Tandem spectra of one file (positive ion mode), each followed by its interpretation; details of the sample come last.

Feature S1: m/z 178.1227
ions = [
    (88.023, 3),
    (91.055, 11, "C7H7+ (loss of C4H9NO)"),
    (92.058, 1),
    (102.950, 1),
    (119.049, 44, "C8H7O+ (loss of C3H9N)"),
    (120.054, 4),
    (121.067, 1),
    (126.974, 1),
    (128.952, 1),
    (132.960, 1),
    (137.098, 1),
    (137.965, 1),
    (146.963, 2),
    (147.045, 2),
    (155.975, 7),
    (156.978, 1),
    (161.096, 1),
    (172.954, 2),
    (173.010, 1),
    (174.985, 4),
    (175.029, 1),
    (178.123, 100, "C11H16NO+ precursor")
]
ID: Ion formula C11H16NO+; adduct and structure open. Confidence 1.00. Eluted at 3.2 min.

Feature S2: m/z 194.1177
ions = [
    (89.060, 6),
    (107.050, 3, "C7H7O+ (loss of C4H9NO)"),
    (109.959, 3),
    (113.964, 11),
    (126.973, 1),
    (131.952, 1),
    (131.974, 7),
    (133.087, 1),
    (135.044, 48, "C8H7O2+ (loss of C3H9N)"),
    (136.048, 4),
    (138.067, 1),
    (142.979, 1),
    (144.984, 1),
    (149.962, 2),
    (170.976, 2),
    (171.040, 1),
    (172.977, 2),
    (194.118, 100, "C11H16NO2+ precursor")
]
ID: Ion formula C11H16NO2+; adduct and structure open. Confidence 0.99. Eluted at 3.2 min.

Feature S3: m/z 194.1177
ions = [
    (81.071, 1),
    (89.060, 5),
    (93.071, 1),
    (95.087, 1),
    (107.051, 3),
    (109.959, 3),
    (113.964, 10),
    (119.952, 1),
    (131.974, 7),
    (133.087, 1),
    (135.044, 45, "C8H7O2+ (loss of C3H9N)"),
    (135.118, 1),
    (136.047, 4),
    (138.068, 1),
    (142.979, 1),
    (149.134, 1),
    (149.963, 1),
    (167.973, 1),
    (170.976, 1),
    (171.039, 1),
    (172.979, 2),
    (194.118, 100, "C11H16NO2+ precursor")
]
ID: Ion formula C11H16NO2+; adduct and structure open. Confidence 0.99. Eluted at 3.3 min.

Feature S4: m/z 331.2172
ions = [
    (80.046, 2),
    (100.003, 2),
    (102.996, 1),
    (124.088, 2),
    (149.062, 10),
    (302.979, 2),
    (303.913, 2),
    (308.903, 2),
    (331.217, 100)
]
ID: Unknown. Eluted at 3.5 min.

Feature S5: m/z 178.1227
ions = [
    (88.023, 2),
    (91.055, 12, "C7H7+ (loss of C4H9NO)"),
    (92.059, 1),
    (102.949, 1),
    (105.071, 1),
    (116.003, 1),
    (119.049, 37, "C8H7O+ (loss of C3H9N)"),
    (120.053, 4),
    (121.066, 2, "C8H9O+ (loss of C3H7N)"),
    (128.953, 1),
    (146.963, 1),
    (147.046, 2),
    (155.974, 5),
    (161.062, 1),
    (172.955, 2),
    (174.987, 2),
    (178.123, 100, "C11H16NO+ precursor")
]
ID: Ion formula C11H16NO+; adduct and structure open. Confidence 1.00. Eluted at 3.3 min.

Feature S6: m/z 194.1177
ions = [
    (89.060, 5),
    (90.949, 1),
    (107.051, 3),
    (109.959, 2),
    (113.964, 10),
    (125.965, 1),
    (131.952, 1),
    (131.974, 7),
    (133.088, 2),
    (135.044, 44, "C8H7O2+ (loss of C3H9N)"),
    (136.047, 5),
    (138.068, 1),
    (142.980, 1),
    (149.963, 1),
    (167.974, 1),
    (170.975, 2),
    (171.040, 1),
    (172.980, 1),
    (194.118, 100, "C11H16NO2+ precursor")
]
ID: Ion formula C11H16NO2+; adduct and structure open. Confidence 0.99. Eluted at 3.4 min.

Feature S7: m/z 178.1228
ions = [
    (88.022, 3),
    (91.055, 10, "C7H7+ (loss of C4H9NO)"),
    (92.059, 1),
    (97.993, 1),
    (116.003, 1),
    (118.087, 1),
    (119.049, 41, "C8H7O+ (loss of C3H9N)"),
    (120.054, 2),
    (121.066, 2),
    (128.952, 1),
    (132.960, 1),
    (133.066, 1),
    (146.963, 1),
    (147.047, 2),
    (155.975, 6),
    (161.061, 1),
    (172.955, 2),
    (174.987, 2),
    (178.123, 100, "C11H16NO+ precursor")
]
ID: Ion formula C11H16NO+; adduct and structure open. Confidence 1.00. Eluted at 3.4 min.

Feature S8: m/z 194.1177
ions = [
    (89.060, 4),
    (107.050, 3, "C7H7O+ (loss of C4H9NO)"),
    (109.959, 2),
    (111.969, 1),
    (113.964, 12),
    (131.952, 1),
    (131.974, 7),
    (133.088, 2),
    (135.044, 45, "C8H7O2+ (loss of C3H9N)"),
    (136.047, 4),
    (138.068, 1),
    (142.979, 1),
    (143.976, 1),
    (149.962, 2),
    (170.976, 2),
    (171.040, 1),
    (172.980, 2),
    (194.118, 100, "C11H16NO2+ precursor")
]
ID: Ion formula C11H16NO2+; adduct and structure open. Confidence 0.99. Eluted at 3.5 min.

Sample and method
Sample origin: Homo sapiens
MS platform: Q Exactive
Preparation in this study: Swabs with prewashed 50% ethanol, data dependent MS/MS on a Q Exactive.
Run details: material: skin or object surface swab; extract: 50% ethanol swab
Study: MS Group 4 Person 4.1 through 4.4
Accession: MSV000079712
